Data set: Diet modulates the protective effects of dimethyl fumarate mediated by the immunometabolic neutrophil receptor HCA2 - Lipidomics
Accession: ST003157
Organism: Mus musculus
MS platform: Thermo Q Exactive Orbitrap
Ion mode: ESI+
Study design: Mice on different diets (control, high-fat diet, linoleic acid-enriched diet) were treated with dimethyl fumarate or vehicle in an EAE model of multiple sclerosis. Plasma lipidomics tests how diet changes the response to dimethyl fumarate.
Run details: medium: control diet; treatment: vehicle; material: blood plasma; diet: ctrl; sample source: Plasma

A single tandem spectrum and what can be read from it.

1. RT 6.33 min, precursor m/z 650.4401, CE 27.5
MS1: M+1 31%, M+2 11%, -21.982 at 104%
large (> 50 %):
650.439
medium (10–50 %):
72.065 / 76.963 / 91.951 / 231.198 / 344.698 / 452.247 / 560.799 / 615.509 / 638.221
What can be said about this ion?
Unassigned.
